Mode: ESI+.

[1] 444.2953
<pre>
444.2948 | 100.0 (C23H42NO7+ precursor)
85.0283 | 25.9 (C4H5O2+)
95.0855 | 16.7 (C7H11+)
99.0803 | 15.8 (C6H11O+)
71.0855 | 13.9 (C5H11+)
79.0542 | 11.5 (C6H7+)
123.0803 | 11.4 (C8H11O+)
60.0809 | 10.0 (C3H10N+)
97.0648 | 8.2 (C6H9O+)
109.0648 | 8.1 (C7H9O+)
93.0697 | 7.1 (C7H9+)
67.0542 | 7.0 (C5H7+)
81.0696 | 6.7 (C6H9+)
107.0852 | 6.4 (C8H11+)
144.1015 | 6.3 (C7H14NO2+)
105.0700 | 6.0 (C8H9+)
55.0544 | 5.6 (C4H7+)
223.1689 | 5.5 (C14H23O2+)
426.2843 | 4.8 (C23H40NO6+ loss of H2O)
253.1068 | 4.5
91.0541 | 4.0 (C7H7+)
57.0336 | 3.9 (C3H5O+)
</pre>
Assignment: C23H42NO7+; most likely C23H41NO7 as [M+H]+. No structure assigned. Estimated probability 0.81. Retention 302 s.

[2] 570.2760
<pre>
85.0283 | 100.0 (C4H5O2+)
97.0283 | 80.2 (C5H5O2+)
127.0389 | 69.2 (C6H7O3+)
373.1849 | 55.4 (C18H29O8+ loss of C6H15NO6)
147.1167 | 49.9 (C11H15+)
145.0494 | 46.7 (C6H9O4+)
193.1219 | 45.2 (C12H17O2+)
69.0335 | 34.7 (C4H5O+)
133.1011 | 32.8 (C10H13+)
211.1325 | 32.5 (C12H19O3+)
86.0962 | 17.1
105.0698 | 16.7 (C8H9+)
229.1414 | 15.3
81.0697 | 12.9 (C6H9+)
91.0542 | 12.2 (C7H7+)
67.0542 | 10.4 (C5H7+)
119.0859 | 9.1 (C9H11+)
93.0698 | 8.6 (C7H9+)
69.0698 | 8.0 (C5H9+)
95.0856 | 7.3 (C7H11+)
137.0596 | 7.3 (C8H9O2+)
163.0601 | 7.2 (C6H11O5+)
</pre>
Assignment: C24H44NO14+; most likely C24H40O14 as [M+NH4]+. No structure assigned. Estimated probability 0.98. Retention 304 s.

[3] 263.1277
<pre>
203.1066 | 100.0 (C13H15O2+ loss of C2H4O2)
245.1169 | 78.7 (C15H17O3+ loss of H2O)
217.1217 | 35.5 (C14H17O2+ loss of CH2O2)
189.0911 | 28.3 (C12H13O2+ loss of C3H6O2)
227.1060 | 25.0 (C15H15O2+ loss of 2 H2O)
151.0753 | 18.3 (C9H11O2+ loss of C6H8O2)
188.0829 | 18.1 (C12H12O2+•)
175.0756 | 17.9 (C11H11O2+ loss of C4H8O2)
263.1266 | 15.0 (C15H19O4+ precursor)
175.1112 | 13.0 (C12H15O+ loss of C3H4O3)
55.0544 | 12.0 (C4H7+)
135.0802 | 12.0 (C9H11O+ loss of C6H8O3)
121.0646 | 9.0 (C8H9O+ loss of C7H10O3)
199.1112 | 8.5 (C14H15O+ loss of CH2O2 + H2O)
212.0833 | 8.1
201.0913 | 7.3 (C13H13O2+ loss of C2H6O2)
157.1011 | 6.7 (C12H13+ loss of C3H6O4)
176.0826 | 6.1
202.0981 | 6.0
93.0698 | 5.5 (C7H9+ loss of C8H10O4)
161.0957 | 5.4 (C11H13O+ loss of C4H6O3)
137.0597 | 5.2 (C8H9O2+ loss of C7H10O2)
</pre>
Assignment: Best ion formula, uncertain: C15H19O4+. This ion alone may not settle the call. Estimated probability 0.65. Retention 304 s.

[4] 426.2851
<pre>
426.2838 | 100.0 (C23H40NO6+ precursor)
133.1011 | 30.3 (C10H13+)
91.0541 | 27.1 (C7H7+)
105.0697 | 22.9 (C8H9+)
67.0542 | 17.1 (C5H7+)
85.0281 | 17.0 (C4H5O2+)
60.0808 | 14.6 (C3H10N+)
81.0700 | 14.5 (C6H9+)
107.0855 | 14.1 (C8H11+)
93.0699 | 12.9 (C7H9+)
79.0540 | 10.4 (C6H7+)
72.0807 | 8.0 (C4H10N+)
119.0853 | 7.2 (C9H11+)
55.0544 | 7.1 (C4H7+)
109.1012 | 6.8 (C8H13+)
95.0856 | 6.0 (C7H11+)
338.3046 | 5.9 (C21H40NO2+ loss of C2O4)
187.1476 | 5.6 (C14H19+)
95.0487 | 5.5 (C6H7O+)
144.1016 | 5.4 (C7H14NO2+)
120.0806 | 5.3 (C8H10N+)
151.1118 | 4.9 (C10H15O+)
</pre>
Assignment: Fragments are those of a acylcarnitine. Mass fits CAR 16:3;O2, C23H39NO6, as [M+H]+. Retention 307 s.

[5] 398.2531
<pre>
398.2528 | 100.0 (C21H36NO6+ precursor)
67.0542 | 39.2 (C5H7+)
85.0283 | 30.4 (C4H5O2+)
81.0698 | 26.7 (C6H9+)
60.0808 | 15.0 (C3H10N+)
123.1169 | 11.1 (C9H15+)
93.0697 | 9.1 (C7H9+)
133.1010 | 8.6 (C10H13+)
109.1010 | 8.5 (C8H13+)
79.0542 | 8.1 (C6H7+)
107.0853 | 7.9 (C8H11+)
91.0541 | 6.7 (C7H7+)
151.1121 | 6.7 (C10H15O+)
105.0696 | 6.1 (C8H9+)
144.1014 | 5.7 (C7H14NO2+)
177.1268 | 5.3 (C12H17O+)
130.0496 | 4.6 (C5H8NO3+)
95.0490 | 4.5 (C6H7O+)
69.0697 | 4.3 (C5H9+)
55.0544 | 4.1 (C4H7+)
235.1321 | 4.0 (C14H19O3+ loss of C7H17NO3)
149.1323 | 3.9 (C11H17+)
</pre>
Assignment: Lipid: CAR 14:3;O2 (C21H35NO6, [M+H]+). The places of the oxygens and of any double bond are not determined. Retention 309 s.

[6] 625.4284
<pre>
86.0963 | 100.0 (C5H12N+)
70.0651 | 55.5 (C4H8N+)
229.1543 | 44.1 (C11H21N2O3+)
284.1965 | 40.9 (C14H26N3O3+)
143.1178 | 20.9 (C7H15N2O+)
171.1126 | 14.7 (C8H15N2O2+)
397.2794 | 12.7 (C20H37N4O4+)
369.2852 | 6.6 (C19H37N4O3+)
72.0806 | 4.7 (C4H10N+)
</pre>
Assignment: C31H57N6O7+; most likely C31H56N6O7 as [M+H]+. No structure assigned. Estimated probability 0.98. Retention 309 s.

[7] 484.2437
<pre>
359.1595 | 100.0 (C19H23N2O5+ loss of C7H11NO)
331.1649 | 27.9 (C18H23N2O4+ loss of C8H11NO2)
271.1439 | 16.1 (C16H19N2O2+)
152.0705 | 15.0 (C8H10NO2+)
484.2426 | 12.5 (C26H34N3O6+ precursor)
55.0544 | 12.2 (C4H7+)
83.0854 | 12.0 (C6H11+)
180.1016 | 8.3 (C10H14NO2+)
126.0913 | 7.7 (C7H12NO+)
299.1381 | 6.2 (C17H19N2O3+ loss of C9H15NO3)
110.0600 | 6.0 (C6H8NO+)
120.0808 | 6.0 (C8H10N+)
211.1227 | 4.9 (C14H15N2+)
166.0861 | 4.8 (C9H12NO2+)
198.1151 | 4.8
108.0806 | 4.1 (C7H10N+)
</pre>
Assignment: Ion formula C26H34N3O6+; adduct and structure open. May be an in-source fragment. Estimated probability 0.92. Retention 312 s.

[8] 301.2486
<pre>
84.0807 | 100.0 (C5H10N+)
301.2480 | 49.5 (C16H33N2O3+ precursor)
129.1021 | 40.4 (C6H13N2O+ loss of C10H20O2)
273.1589 | 33.2
130.0863 | 27.9 (C6H12NO2+ loss of C10H21NO)
214.1464 | 15.2
147.1125 | 13.6 (C6H15N2O2+ loss of C10H18O)
241.1331 | 12.8
213.1384 | 11.7
227.1182 | 11.6
242.1401 | 8.4
199.1223 | 7.8
95.0856 | 7.8 (C7H11+)
71.0854 | 7.7 (C5H11+)
259.1432 | 7.1
57.0700 | 5.5 (C4H9+)
213.1018 | 5.4
283.1441 | 5.4
271.1439 | 5.0
120.0806 | 4.6 (C8H10N+ loss of C8H23NO3)
81.0696 | 4.6 (C6H9+)
271.1071 | 4.5
</pre>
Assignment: C16H33N2O3+; most likely C16H32N2O3 as [M+H]+. No structure assigned. Likely class: Carboxylic acids and derivatives. Estimated probability 0.97. Retention 316 s.
Chance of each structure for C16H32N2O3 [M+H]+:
Lys-C10:0, CCCCCCCCCC(=O)NC(CCCCN)C(=O)O (0.30)
something else (0.70)

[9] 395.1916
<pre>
105.0699 | 100.0 (C8H9+)
313.1821 | 78.8 (C23H23N+•)
377.1815 | 73.8 (C24H23F2N2+ loss of H2O)
93.0697 | 70.8 (C7H9+)
331.1933 | 65.3 (C23H25NO+•)
95.0855 | 62.0 (C7H11+)
81.0698 | 56.8 (C6H9+)
395.1910 | 56.6 (C24H25F2N2O+ precursor)
79.0540 | 55.6 (C6H7+)
91.0542 | 51.2 (C7H7+)
119.0161 | 43.7
85.1011 | 42.7 (C6H13+)
107.0855 | 37.9 (C8H11+)
67.0543 | 36.3 (C5H7+)
113.0958 | 35.3 (C7H13O+)
135.0799 | 35.1 (C9H11O+)
69.0698 | 33.8 (C5H9+)
247.1689 | 32.8
99.0804 | 31.6 (C6H11O+)
71.0855 | 30.8 (C5H11+)
117.0698 | 30.8 (C9H9+)
55.0544 | 25.0 (C4H7+)
</pre>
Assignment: C24H25F2N2O+ fits the precursor and fragments; [M+H]+ of C24H24F2N2O. Structure not assigned. Retention 318 s.

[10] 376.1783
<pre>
122.0269 | 100.0 (C3H8NO2S+)
130.0498 | 94.3 (C5H8NO3+)
97.0647 | 81.2 (C6H9O+)
164.0375 | 80.1 (C5H10NO3S+)
99.0803 | 66.1 (C6H11O+)
84.0443 | 53.4 (C4H6NO+)
71.0855 | 51.5 (C5H11+)
76.0214 | 34.0 (C2H6NS+)
149.1322 | 32.8 (C11H17+)
213.1476 | 26.6 (C12H21O3+ loss of C5H9NO3S)
118.0321 | 18.2 (C4H8NOS+)
93.0697 | 16.9 (C7H9+)
81.0697 | 14.4 (C6H9+)
107.0855 | 11.9 (C8H11+)
56.0497 | 11.4 (C3H6N+)
67.0542 | 10.9 (C5H7+)
177.1274 | 10.7 (C12H17O+ loss of C5H13NO5S)
270.1518 | 10.5 (C14H24NO2S+ loss of C3H6O4)
195.1382 | 10.3 (C12H19O2+ loss of C5H11NO4S)
79.0543 | 10.3 (C6H7+)
121.1011 | 10.2 (C9H13+)
69.0699 | 10.0 (C5H9+)
</pre>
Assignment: C17H30NO6S+; most likely C17H29NO6S as [M+H]+. No structure assigned. Likely class: Carboxylic acids and derivatives. Estimated probability 0.95. Retention 320 s.

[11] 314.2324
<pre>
85.0283 | 100.0 (C4H5O2+)
314.2319 | 45.4 (C17H32NO4+ precursor)
255.1584 | 12.2 (C14H23O4+ loss of C3H9N)
60.0808 | 5.1 (C3H10N+)
69.0698 | 4.2 (C5H9+)
153.1273 | 4.0 (C10H17O+ loss of C7H15NO3)
</pre>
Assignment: Lipid: CAR 10:1 (C17H31NO4, [M+H]+). Retention 322 s.

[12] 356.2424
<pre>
356.2417 | 100.0 (C19H34NO5+ precursor)
93.0697 | 32.6 (C7H9+)
153.1273 | 27.7 (C10H17O+)
67.0542 | 25.9 (C5H7+)
135.1166 | 25.3 (C10H15+)
85.0284 | 24.7 (C4H5O2+)
60.0810 | 21.0 (C3H10N+)
79.0541 | 20.1 (C6H7+)
69.0699 | 16.6 (C5H9+)
107.0853 | 16.4 (C8H11+)
83.0489 | 14.1 (C5H7O+)
55.0543 | 8.8 (C4H7+)
81.0696 | 8.3 (C6H9+)
57.0700 | 6.6 (C4H9+)
95.0854 | 6.2 (C7H11+)
91.0538 | 5.7 (C7H7+)
200.2006 | 5.2 (C12H26NO+ loss of C7H8O4)
109.1008 | 5.2 (C8H13+)
57.0336 | 4.8 (C3H5O+)
97.0645 | 4.7 (C6H9O+)
130.0493 | 4.4 (C5H8NO3+)
85.0648 | 4.3 (C5H9O+)
</pre>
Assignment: [M+H]+ of CAR 12:2;O, C19H33NO5 (rule-based lipid annotation). Retention 323 s.

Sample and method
Organism or sample type: Mus musculus
Mass spectrometer: Q Exactive
Dataset: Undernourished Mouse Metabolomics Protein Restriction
